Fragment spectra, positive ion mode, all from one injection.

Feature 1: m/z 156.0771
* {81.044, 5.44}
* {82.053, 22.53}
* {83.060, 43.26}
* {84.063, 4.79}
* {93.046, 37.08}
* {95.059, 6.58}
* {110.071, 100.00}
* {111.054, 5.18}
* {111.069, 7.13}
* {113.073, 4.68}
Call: [M+H]+ of histidine (C6H9N3O2); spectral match. NC(Cc1cnc[nH]1)C(=O)O. Compound class: Carboxylic acids and derivatives. It comes off at 26 s.
Assigned peaks: 81.044 C4H5N2+ (loss of C2H5NO2) | 83.060 C4H7N2+ (loss of C2H3NO2) | 93.046 C5H5N2+ (loss of CH5NO2) | 110.071 C5H8N3+ histidine immonium

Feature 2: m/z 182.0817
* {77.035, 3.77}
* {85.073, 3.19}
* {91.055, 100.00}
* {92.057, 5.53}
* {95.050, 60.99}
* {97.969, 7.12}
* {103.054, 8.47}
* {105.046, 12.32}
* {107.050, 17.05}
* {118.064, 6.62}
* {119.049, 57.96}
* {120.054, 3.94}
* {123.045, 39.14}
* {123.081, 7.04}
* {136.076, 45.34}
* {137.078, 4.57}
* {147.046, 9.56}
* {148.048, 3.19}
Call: Neutral formula C9H11NO3 ([M+H]+); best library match Tyrosine, SMILES NC(Cc1ccc(O)cc1)C(=O)O. (Organic acids and derivatives / Carboxylic acids and derivatives). It comes off at 29 s.
Assigned peaks: 91.055 C7H7+ benzyl/tropylium | 95.050 C6H7O+ (loss of C3H5NO2) | 103.054 C8H7+ (loss of CH5NO3) | 107.050 C7H7O+ hydroxybenzyl | 119.049 C8H7O+ (loss of CH5NO2) | 123.045 C7H7O2+ (loss of C2H5NO) | 136.076 C8H10NO+ tyrosine immonium

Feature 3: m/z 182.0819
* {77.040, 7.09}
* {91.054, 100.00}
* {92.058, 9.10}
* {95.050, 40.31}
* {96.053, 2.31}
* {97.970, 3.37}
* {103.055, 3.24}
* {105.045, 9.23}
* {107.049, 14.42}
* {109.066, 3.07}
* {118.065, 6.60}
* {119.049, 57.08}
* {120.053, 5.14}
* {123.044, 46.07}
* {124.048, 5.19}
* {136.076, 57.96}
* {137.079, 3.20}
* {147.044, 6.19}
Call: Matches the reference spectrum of Tyrosine. Formula C9H11NO3, ion [M+H]+, structure NC(Cc1ccc(O)cc1)C(=O)O. (Organic acids and derivatives > Carboxylic acids and derivatives). It comes off at 38 s.
Assigned peaks: 77.040 C6H5+ phenyl | 91.054 C7H7+ benzyl/tropylium | 95.050 C6H7O+ (loss of C3H5NO2) | 103.055 C8H7+ (loss of CH5NO3) | 107.049 C7H7O+ hydroxybenzyl | 109.066 C7H9O+ (loss of C2H3NO2) | 118.065 C8H8N+ (loss of CH2O2 + H2O) | 119.049 C8H7O+ (loss of CH5NO2) | 123.044 C7H7O2+ (loss of C2H5NO) | 136.076 C8H10NO+ tyrosine immonium | 147.044 C9H7O2+ (loss of H2O + NH3)

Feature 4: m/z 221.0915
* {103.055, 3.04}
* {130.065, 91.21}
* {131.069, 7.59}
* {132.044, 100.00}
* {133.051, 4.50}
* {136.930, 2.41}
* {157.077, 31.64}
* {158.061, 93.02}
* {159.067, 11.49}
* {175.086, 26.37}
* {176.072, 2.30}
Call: Likely formula C11H12N2O3 ([M+H]+, ion C11H13N2O3+). Class: Indoles and derivatives. (p = 0.98). It comes off at 61 s.
Ranked candidates for C11H12N2O3 [M+H]+: Oxindolylalanine, NC(CC1C(=O)Nc2ccccc21)C(=O)O 39% | 2-amino-3-(3-hydroxyindol-3-yl)propanoic acid, NC(CC1(O)C=Nc2ccccc21)C(=O)O 5% | 2-(3-amino-2-oxo-3,4-dihydro-1H-quinolin-4-yl)acetic acid, NC1C(=O)Nc2ccccc2C1CC(=O)O 4% | NC1CC2(O)C(O)c3ccccc3N2C1=O (in silico) 3% | other 49%
Assigned peaks: 130.065 C9H8N+ (loss of C2H5NO3) | 132.044 C8H6NO+ (loss of C3H7NO2) | 157.077 C10H9N2+ (loss of CH2O2 + H2O) | 158.061 C10H8NO+ (loss of CH5NO2) | 159.067 C10H9NO+• | 175.086 C10H11N2O+ (loss of CH2O2)

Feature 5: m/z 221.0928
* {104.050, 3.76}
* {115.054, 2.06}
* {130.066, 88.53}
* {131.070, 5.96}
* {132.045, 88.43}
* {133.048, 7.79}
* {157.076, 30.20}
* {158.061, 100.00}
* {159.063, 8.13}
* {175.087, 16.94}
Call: Likely formula C11H12N2O3 ([M+H]+, ion C11H13N2O3+). Class: Indoles and derivatives. (p = 0.99). It comes off at 63 s.
Ranked candidates for C11H12N2O3 [M+H]+: Oxindolylalanine, NC(CC1C(=O)Nc2ccccc21)C(=O)O 39% | 2-amino-3-(3-hydroxyindol-3-yl)propanoic acid, NC(CC1(O)C=Nc2ccccc21)C(=O)O 5% | 2-(3-amino-2-oxo-3,4-dihydro-1H-quinolin-4-yl)acetic acid, NC1C(=O)Nc2ccccc2C1CC(=O)O 4% | NC1CC2(O)C(O)c3ccccc3N2C1=O (in silico) 3% | other 49%
Assigned peaks: 130.066 C9H8N+ (loss of C2H5NO3) | 132.045 C8H6NO+ (loss of C3H7NO2) | 157.076 C10H9N2+ (loss of CH2O2 + H2O) | 158.061 C10H8NO+ (loss of CH5NO2) | 175.087 C10H11N2O+ (loss of CH2O2)

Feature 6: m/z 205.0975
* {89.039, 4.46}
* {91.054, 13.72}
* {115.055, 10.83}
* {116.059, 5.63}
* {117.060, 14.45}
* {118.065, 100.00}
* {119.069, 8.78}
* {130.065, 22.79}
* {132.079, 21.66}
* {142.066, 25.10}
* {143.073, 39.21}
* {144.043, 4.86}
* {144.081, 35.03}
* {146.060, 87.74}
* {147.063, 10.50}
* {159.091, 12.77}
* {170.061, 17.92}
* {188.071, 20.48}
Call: [M+H]+ of Tryptophan (C11H12N2O2); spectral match. c12ccccc1[nH]cc2CC(N)C(=O)O. Class: Organoheterocyclic compounds / Indoles and derivatives. It comes off at 105 s.
Assigned peaks: 91.054 C7H7+ | 115.055 C9H7+ (loss of C2H6N2O2) | 118.065 C8H8N+ (loss of C3H5NO2) | 130.065 C9H8N+ indolylmethyl (quinolinium) | 142.066 C10H8N+ (loss of CH5NO2) | 143.073 C10H9N+• | 144.081 C10H10N+ (loss of CH3NO2) | 146.060 C9H8NO+ (loss of C2H5NO) | 159.091 C10H11N2+ tryptophan immonium | 170.061 C11H8NO+ (loss of H2O + NH3) | 188.071 C11H10NO2+ (loss of NH3)

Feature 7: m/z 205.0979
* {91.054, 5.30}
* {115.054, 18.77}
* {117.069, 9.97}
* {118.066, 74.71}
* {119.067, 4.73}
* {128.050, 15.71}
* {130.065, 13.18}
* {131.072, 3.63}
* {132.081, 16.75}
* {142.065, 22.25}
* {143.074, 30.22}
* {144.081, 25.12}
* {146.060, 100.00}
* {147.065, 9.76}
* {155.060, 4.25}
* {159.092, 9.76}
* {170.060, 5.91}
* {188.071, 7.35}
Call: [M+H]+ of Tryptophan (C11H12N2O2); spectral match. NC(Cc1c[nH]c2ccccc12)C(=O)O Isomers are not excluded. Compound class: Organoheterocyclic compounds / Indoles and derivatives. It comes off at 111 s.
Assigned peaks: 91.054 C7H7+ | 115.054 C9H7+ (loss of C2H6N2O2) | 118.066 C8H8N+ (loss of C3H5NO2) | 130.065 C9H8N+ indolylmethyl (quinolinium) | 132.081 C9H10N+ (loss of C2H3NO2) | 142.065 C10H8N+ (loss of CH5NO2) | 143.074 C10H9N+• | 144.081 C10H10N+ (loss of CH3NO2) | 146.060 C9H8NO+ (loss of C2H5NO) | 159.092 C10H11N2+ tryptophan immonium | 170.060 C11H8NO+ (loss of H2O + NH3) | 188.071 C11H10NO2+ (loss of NH3)

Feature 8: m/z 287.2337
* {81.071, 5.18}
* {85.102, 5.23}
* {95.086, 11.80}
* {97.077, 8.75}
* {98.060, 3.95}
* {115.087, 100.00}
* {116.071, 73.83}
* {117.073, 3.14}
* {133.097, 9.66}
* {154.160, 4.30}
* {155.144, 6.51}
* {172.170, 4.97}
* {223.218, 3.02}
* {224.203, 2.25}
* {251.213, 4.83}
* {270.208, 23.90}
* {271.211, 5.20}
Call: Likely formula C15H30N2O3 ([M+H]+, ion C15H31N2O3+). Class: Carboxylic acids and derivatives. (p = 0.99). It comes off at 283 s.
Ranked candidates for C15H30N2O3 [M+H]+: Ornithine-C10:0, CCCCCCCCCC(=O)NC(CCCN)C(=O)O (in silico) 11% | other 89%
Assigned peaks: 81.071 C6H9+ | 85.102 C6H13+ | 95.086 C7H11+ | 97.077 C5H9N2+ | 115.087 C5H11N2O+ | 116.071 C5H10NO2+ | 133.097 C5H13N2O2+ | 154.160 C10H20N+ | 155.144 C10H19O+ | 172.170 C10H22NO+ | 251.213 C15H27N2O+ (loss of 2 H2O) | 270.208 C15H28NO3+ (loss of NH3)

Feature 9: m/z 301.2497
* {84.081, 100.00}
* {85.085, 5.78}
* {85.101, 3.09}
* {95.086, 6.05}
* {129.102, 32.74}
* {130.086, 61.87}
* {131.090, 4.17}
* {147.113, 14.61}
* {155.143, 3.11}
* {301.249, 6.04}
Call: [M+H]+, C16H32N2O3, CCCCCCCCCC(=O)NC(CCCCN)C(=O)O, Lys-C10:0 [level 2] The spectrum does not separate it from C10:0 N-Acyl Lysine (CCCCCCCCCC(=O)NCCCCC(N)C(=O)O). It comes off at 288 s.
Assigned peaks: 84.081 C5H10N+ | 85.101 C6H13+ | 95.086 C7H11+ | 129.102 C6H13N2O+ | 130.086 C6H12NO2+ | 147.113 C6H15N2O2+ | 155.143 C10H19O+ | 301.249 C16H33N2O3+ (precursor)

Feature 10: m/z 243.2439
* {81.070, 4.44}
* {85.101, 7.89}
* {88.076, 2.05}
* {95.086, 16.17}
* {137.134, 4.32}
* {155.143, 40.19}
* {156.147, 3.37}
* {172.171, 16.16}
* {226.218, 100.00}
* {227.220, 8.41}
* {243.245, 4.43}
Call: Composition C14H31N2O+; not identified further. (p = 1.00). It comes off at 292 s.
Assigned peaks: 81.070 C6H9+ | 85.101 C6H13+ | 95.086 C7H11+ | 155.143 C10H19O+ (loss of C4H12N2) | 172.171 C10H22NO+ (loss of C4H9N) | 226.218 C14H28NO+ (loss of NH3) | 243.245 C14H31N2O+ (precursor)

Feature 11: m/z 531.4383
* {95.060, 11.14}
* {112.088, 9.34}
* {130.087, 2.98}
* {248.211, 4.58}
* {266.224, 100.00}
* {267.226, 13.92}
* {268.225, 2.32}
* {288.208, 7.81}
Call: Composition C30H55N6O2+; not identified further. Class: Fatty Acyls. (p = 0.92). It comes off at 294 s.
Assigned peaks: 95.060 C5H7N2+ | 112.088 C5H10N3+ | 266.224 C15H28N3O+ | 288.208 C17H26N3O+

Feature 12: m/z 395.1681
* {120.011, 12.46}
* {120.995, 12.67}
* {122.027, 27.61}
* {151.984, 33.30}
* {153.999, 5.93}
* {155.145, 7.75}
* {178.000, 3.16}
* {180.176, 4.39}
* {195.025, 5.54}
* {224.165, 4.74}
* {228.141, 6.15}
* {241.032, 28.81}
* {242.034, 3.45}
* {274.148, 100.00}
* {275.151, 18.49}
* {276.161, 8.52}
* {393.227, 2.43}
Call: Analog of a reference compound (CCCCCC(C)NC(CSSCC(N)C(=O)O)C(=O)O); mass difference +56.0262, +C3H4O. That gives C16H30N2O5S2 ([M+H]+). Treat the relationship as a lead only. It comes off at 299 s.
Assigned peaks: 120.011 C3H6NO2S+ | 122.027 C3H8NO2S+ | 151.984 C3H6NO2S2+ | 153.999 C3H8NO2S2+ | 178.000 C5H8NO2S2+ | 241.032 C6H13N2O4S2+ | 274.148 C13H24NO3S+

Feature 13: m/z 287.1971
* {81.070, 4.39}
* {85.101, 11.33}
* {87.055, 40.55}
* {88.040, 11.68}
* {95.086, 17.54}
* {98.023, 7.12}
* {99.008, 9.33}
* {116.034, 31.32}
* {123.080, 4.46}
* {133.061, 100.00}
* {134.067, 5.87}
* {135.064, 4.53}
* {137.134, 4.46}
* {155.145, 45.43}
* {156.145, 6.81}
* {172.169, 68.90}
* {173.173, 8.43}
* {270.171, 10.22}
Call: Likely formula C14H26N2O4 ([M+H]+, ion C14H27N2O4+). Class: Carboxylic acids and derivatives. (p = 0.93). It comes off at 318 s.
Ranked candidates for C14H26N2O4 [M+H]+: Asn-C10:0, CCCCCCCCCC(=O)NC(CC(N)=O)C(=O)O (in silico) 11% | 2-amino-4-(decanoylamino)-4-oxobutanoic acid, CCCCCCCCCC(=O)NC(=O)CC(N)C(=O)O 3% | other 86%
Assigned peaks: 81.070 C6H9+ | 85.101 C6H13+ | 87.055 C3H7N2O+ | 88.040 C3H6NO2+ | 95.086 C7H11+ | 98.023 C4H4NO2+ | 99.008 C4H3O3+ | 116.034 C4H6NO3+ | 133.061 C4H9N2O3+ | 172.169 C10H22NO+ | 270.171 C14H24NO4+ (loss of NH3)

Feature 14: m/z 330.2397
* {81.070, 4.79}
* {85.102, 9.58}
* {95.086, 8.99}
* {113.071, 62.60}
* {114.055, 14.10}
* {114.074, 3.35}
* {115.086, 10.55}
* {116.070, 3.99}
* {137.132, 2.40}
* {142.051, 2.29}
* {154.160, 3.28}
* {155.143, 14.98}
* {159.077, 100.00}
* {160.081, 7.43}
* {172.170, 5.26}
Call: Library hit: CCCCCCCCCC(=O)NC(CCCNC(N)=O)C(=O)O; C16H31N3O4; [M+H]+. It comes off at 322 s.
Assigned peaks: 81.070 C6H9+ | 85.102 C6H13+ | 95.086 C7H11+ | 113.071 C5H9N2O+ | 114.055 C5H8NO2+ | 115.086 C5H11N2O+ | 116.070 C5H10NO2+ | 137.132 C10H17+ | 142.051 C6H8NO3+ | 154.160 C10H20N+ | 155.143 C10H19O+ | 159.077 C6H11N2O3+ | 172.170 C10H22NO+

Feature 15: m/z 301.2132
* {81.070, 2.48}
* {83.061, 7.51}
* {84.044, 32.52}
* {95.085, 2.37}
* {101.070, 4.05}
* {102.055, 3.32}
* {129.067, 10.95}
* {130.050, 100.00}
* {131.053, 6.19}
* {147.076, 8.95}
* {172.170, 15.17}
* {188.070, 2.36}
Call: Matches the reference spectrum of Gln-C10:0. Formula C15H28N2O4, ion [M+H]+, structure CCCCCCCCCC(=O)NC(CCC(N)=O)C(=O)O. It comes off at 322 s.
Assigned peaks: 81.070 C6H9+ | 83.061 C4H7N2+ | 84.044 C4H6NO+ | 102.055 C4H8NO2+ | 129.067 C5H9N2O2+ | 130.050 C5H8NO3+ | 147.076 C5H11N2O3+ | 172.170 C10H22NO+

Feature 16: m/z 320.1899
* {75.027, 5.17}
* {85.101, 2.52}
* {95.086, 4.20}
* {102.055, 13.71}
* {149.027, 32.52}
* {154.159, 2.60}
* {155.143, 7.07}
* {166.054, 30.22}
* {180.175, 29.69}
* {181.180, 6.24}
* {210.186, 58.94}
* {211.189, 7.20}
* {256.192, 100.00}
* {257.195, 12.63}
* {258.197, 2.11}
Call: Likely formula C15H29NO4S ([M+H]+, ion C15H30NO4S+). Class: Carboxylic acids and derivatives. (p = 0.94). It comes off at 325 s.
Ranked candidates for C15H29NO4S [M+H]+: 2-(decanoylamino)-4-methylsulfinylbutanoic acid, CCCCCCCCCC(=O)NC(CCS(C)=O)C(=O)O (in silico) 16% | other 84%
Assigned peaks: 75.027 C3H7S+ | 95.086 C7H11+ | 102.055 C4H8NO2+ | 149.027 C5H9O3S+ | 155.143 C10H19O+ | 166.054 C5H12NO3S+ | 180.175 C12H22N+ | 210.186 C13H24NO+ | 256.192 C14H26NO3+ (loss of CH4OS)

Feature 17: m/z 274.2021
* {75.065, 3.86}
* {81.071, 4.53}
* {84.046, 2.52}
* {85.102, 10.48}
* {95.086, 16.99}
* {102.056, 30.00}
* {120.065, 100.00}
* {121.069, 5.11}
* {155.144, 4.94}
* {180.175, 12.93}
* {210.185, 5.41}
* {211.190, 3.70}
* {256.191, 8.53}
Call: Likely formula C14H27NO4 ([M+H]+, ion C14H28NO4+). (p = 0.97). It comes off at 333 s.
Assigned peaks: 81.071 C6H9+ | 85.102 C6H13+ | 95.086 C7H11+ | 102.056 C4H8NO2+ | 120.065 C4H10NO3+ | 155.144 C10H19O+ | 180.175 C12H22N+ (loss of C2H6O4) | 210.185 C13H24NO+ (loss of CH2O2 + H2O) | 256.191 C14H26NO3+ (loss of H2O)

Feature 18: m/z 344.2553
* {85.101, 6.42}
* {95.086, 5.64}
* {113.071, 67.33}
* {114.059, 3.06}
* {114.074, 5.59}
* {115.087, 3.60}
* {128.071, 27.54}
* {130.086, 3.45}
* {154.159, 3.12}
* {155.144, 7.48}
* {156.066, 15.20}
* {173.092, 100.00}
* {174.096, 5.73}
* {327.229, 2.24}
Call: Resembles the [M+H]+ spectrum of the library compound (CCCCCCCCCC(=O)NC(CCCNC(N)=O)C(=O)O, m/z 330.2387); the precursor differs by +CH2. That gives C17H33N3O4 ([M+H]+). Suggests one more CH2 (methylated form or homolog). The formula is firmer than the structure. It comes off at 346 s.
Assigned peaks: 85.101 C6H13+ | 95.086 C7H11+ | 113.071 C5H9N2O+ | 115.087 C5H11N2O+ | 128.071 C6H10NO2+ | 130.086 C6H12NO2+ | 154.159 C10H20N+ | 155.144 C10H19O+ | 173.092 C7H13N2O3+ | 327.229 C17H31N2O4+ (loss of NH3)

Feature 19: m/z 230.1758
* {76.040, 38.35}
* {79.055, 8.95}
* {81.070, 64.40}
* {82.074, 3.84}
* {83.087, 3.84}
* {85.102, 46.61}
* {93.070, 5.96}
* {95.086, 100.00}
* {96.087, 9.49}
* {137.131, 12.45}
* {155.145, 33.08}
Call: [M+H]+, C12H23NO3, CCCCCCCCCC(=O)NCC(=O)O, Gly-C10:0 [level 2]. Belongs to Organic acids and derivatives > Carboxylic acids and derivatives. It comes off at 347 s.
Assigned peaks: 76.040 C2H6NO2+ | 79.055 C6H7+ | 81.070 C6H9+ | 85.102 C6H13+ | 93.070 C7H9+ | 95.086 C7H11+

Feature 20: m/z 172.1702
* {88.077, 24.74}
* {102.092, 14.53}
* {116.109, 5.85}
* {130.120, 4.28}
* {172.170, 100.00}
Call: Likely formula C10H21NO ([M+H]+, ion C10H22NO+). (p = 0.95). It comes off at 359 s.
Ranked candidates for C10H21NO [M+H]+: Decanamide, CCCCCCCCCC(N)=O 30% | N,7-dimethyloctanamide, CNC(=O)CCCCCC(C)C 7% | N-methylnonanamide, CCCCCCCCC(=O)NC 4% | N-hexylbutanamide, CCCCCCNC(=O)CCC 4% | other 55%
Assigned peaks: 88.077 C4H10NO+ (loss of C6H12) | 102.092 C5H12NO+ (loss of C5H10) | 172.170 C10H22NO+ (precursor)

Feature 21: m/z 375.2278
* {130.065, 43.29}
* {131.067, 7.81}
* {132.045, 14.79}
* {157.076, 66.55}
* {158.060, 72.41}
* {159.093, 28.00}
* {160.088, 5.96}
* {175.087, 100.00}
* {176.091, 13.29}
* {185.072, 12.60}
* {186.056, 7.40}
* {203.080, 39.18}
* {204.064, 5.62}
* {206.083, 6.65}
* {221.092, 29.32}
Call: Likely formula C21H30N2O4 ([M+H]+, ion C21H31N2O4+). (p = 0.91). It comes off at 365 s.
Ranked candidates for C21H30N2O4 [M+H]+: CCCCCCCCCC(=O)NC(CC1C(=O)Nc2ccccc21)C(=O)O (in silico) 7% | CCCCCCCCCC(=O)NC(Cc1c[nH]c2ccc(O)cc12)C(=O)O (in silico) 6% | other 87%
Assigned peaks: 130.065 C9H8N+ | 132.045 C8H6NO+ | 157.076 C10H9N2+ | 158.060 C10H8NO+ | 175.087 C10H11N2O+ | 185.072 C11H9N2O+ | 186.056 C11H8NO2+ | 206.083 C11H12NO3+ | 221.092 C11H13N2O3+

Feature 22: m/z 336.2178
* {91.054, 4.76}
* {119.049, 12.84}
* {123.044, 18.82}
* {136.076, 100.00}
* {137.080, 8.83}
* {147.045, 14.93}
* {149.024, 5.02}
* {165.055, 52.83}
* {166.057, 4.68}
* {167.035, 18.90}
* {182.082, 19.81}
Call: C19H29NO4, seen as [M+H]+. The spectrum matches C10:0 N-Acyl Tyrosine, CCCCCCCCCC(=O)NC(Cc1ccc(O)cc1)C(=O)O (MSI level 2). Class: Organic acids and derivatives / Carboxylic acids and derivatives. It comes off at 366 s.
Assigned peaks: 91.054 C7H7+ benzyl/tropylium | 119.049 C8H7O+ | 123.044 C7H7O2+ | 136.076 C8H10NO+ tyrosine immonium | 147.045 C9H7O2+ | 165.055 C9H9O3+ | 182.082 C9H12NO3+

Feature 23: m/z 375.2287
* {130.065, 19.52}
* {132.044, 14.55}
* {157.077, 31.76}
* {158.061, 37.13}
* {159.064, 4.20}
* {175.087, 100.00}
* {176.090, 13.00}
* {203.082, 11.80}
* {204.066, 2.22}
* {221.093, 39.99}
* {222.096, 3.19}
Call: Likely formula C21H30N2O4 ([M+H]+, ion C21H31N2O4+). (p = 0.92). It comes off at 372 s.
Ranked candidates for C21H30N2O4 [M+H]+: CCCCCCCCCC(=O)NC(CC1C(=O)Nc2ccccc21)C(=O)O (in silico) 7% | CCCCCCCCCC(=O)NC(Cc1c[nH]c2ccc(O)cc12)C(=O)O (in silico) 6% | other 87%
Assigned peaks: 130.065 C9H8N+ | 132.044 C8H6NO+ | 157.077 C10H9N2+ | 158.061 C10H8NO+ | 175.087 C10H11N2O+ | 203.082 C11H11N2O2+ | 221.093 C11H13N2O3+

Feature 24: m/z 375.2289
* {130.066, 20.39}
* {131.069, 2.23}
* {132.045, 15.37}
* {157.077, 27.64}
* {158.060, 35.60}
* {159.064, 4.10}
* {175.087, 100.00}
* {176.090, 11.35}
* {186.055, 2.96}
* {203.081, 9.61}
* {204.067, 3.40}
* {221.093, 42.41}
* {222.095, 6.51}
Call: Likely formula C21H30N2O4 ([M+H]+, ion C21H31N2O4+). (p = 0.92). It comes off at 374 s.
Ranked candidates for C21H30N2O4 [M+H]+: CCCCCCCCCC(=O)NC(CC1C(=O)Nc2ccccc21)C(=O)O (in silico) 7% | CCCCCCCCCC(=O)NC(Cc1c[nH]c2ccc(O)cc12)C(=O)O (in silico) 6% | other 87%
Assigned peaks: 130.066 C9H8N+ | 132.045 C8H6NO+ | 157.077 C10H9N2+ | 158.060 C10H8NO+ | 175.087 C10H11N2O+ | 203.081 C11H11N2O2+ | 221.093 C11H13N2O3+

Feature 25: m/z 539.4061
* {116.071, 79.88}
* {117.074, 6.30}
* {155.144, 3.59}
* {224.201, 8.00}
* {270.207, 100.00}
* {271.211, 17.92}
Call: Composition C30H55N2O6+; not identified further. Class: Carboxylic acids and derivatives. (p = 0.98). It comes off at 383 s.
Assigned peaks: 116.071 C5H10NO2+ | 224.201 C14H26NO+ | 270.207 C15H28NO3+

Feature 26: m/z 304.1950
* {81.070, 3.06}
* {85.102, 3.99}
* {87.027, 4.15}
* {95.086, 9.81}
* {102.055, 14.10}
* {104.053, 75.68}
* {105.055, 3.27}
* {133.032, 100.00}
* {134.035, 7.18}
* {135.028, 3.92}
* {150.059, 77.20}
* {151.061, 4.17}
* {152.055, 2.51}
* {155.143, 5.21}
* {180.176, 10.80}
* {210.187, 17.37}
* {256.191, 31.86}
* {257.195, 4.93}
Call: C15H29NO3S, [M+H]+, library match (level 2). SMILES CCCCCCCCCC(=O)NC(CCSC)C(=O)O. It comes off at 390 s.
Assigned peaks: 81.070 C6H9+ | 85.102 C6H13+ | 87.027 C4H7S+ | 95.086 C7H11+ | 102.055 C4H8NO2+ | 104.053 C4H10NS+ | 133.032 C5H9O2S+ | 150.059 C5H12NO2S+ | 155.143 C10H19O+ | 180.176 C12H22N+ | 210.187 C13H24NO+ (loss of C2H6O2S) | 256.191 C14H26NO3+ (loss of CH4S)

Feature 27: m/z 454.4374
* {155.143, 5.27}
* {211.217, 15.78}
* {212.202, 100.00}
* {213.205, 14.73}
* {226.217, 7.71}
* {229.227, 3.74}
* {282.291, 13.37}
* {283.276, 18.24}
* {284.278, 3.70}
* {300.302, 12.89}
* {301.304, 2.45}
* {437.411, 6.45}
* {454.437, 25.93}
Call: Formula C27H55N3O2 ([M+H]+), rings plus double bonds: 2. No structure assigned. It comes off at 393 s.
Assigned peaks: 155.143 C10H19O+ | 211.217 C13H27N2+ | 212.202 C13H26NO+ | 226.217 C14H28NO+ | 282.291 C17H36N3+ | 283.276 C17H35N2O+ | 300.302 C17H38N3O+ | 437.411 C27H53N2O2+ (loss of NH3) | 454.437 C27H56N3O2+ (precursor)

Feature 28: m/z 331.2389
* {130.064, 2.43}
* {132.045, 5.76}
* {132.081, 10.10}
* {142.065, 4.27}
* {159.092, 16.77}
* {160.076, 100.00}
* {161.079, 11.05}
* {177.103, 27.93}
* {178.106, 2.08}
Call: Likely formula C20H30N2O2 ([M+H]+, ion C20H31N2O2+). Class: Indoles and derivatives. (p = 0.98). It comes off at 400 s.
Assigned peaks: 132.045 C8H6NO+ | 132.081 C9H10N+ | 142.065 C10H8N+ | 159.092 C10H11N2+ | 160.076 C10H10NO+ | 177.103 C10H13N2O+

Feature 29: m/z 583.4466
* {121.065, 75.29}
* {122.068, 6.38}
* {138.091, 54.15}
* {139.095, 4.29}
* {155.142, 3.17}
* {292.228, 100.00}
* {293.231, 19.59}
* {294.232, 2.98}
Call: Composition C36H59N2O4+; not identified further. (p = 0.97). It comes off at 401 s.
Assigned peaks: 121.065 C8H9O+ | 138.091 C8H12NO+ | 292.228 C18H30NO2+

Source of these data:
Instrument: maXis
Study design: Crude synthetic mixtures of N-acyl amides, made with fatty acids of different chain lengths and unsaturation, were analysed by LC-MS/MS. The spectra serve as reference standards for reverse metabolomics searches of public datasets. There is no biological comparison.
Method: LC-MS/MS positive mode, maXis Q-ToF
Run type: standard
Material: synthetic N-acyl amide mixture from C10:0 fatty acid
Study: Synthetic mixtures of acyl amides
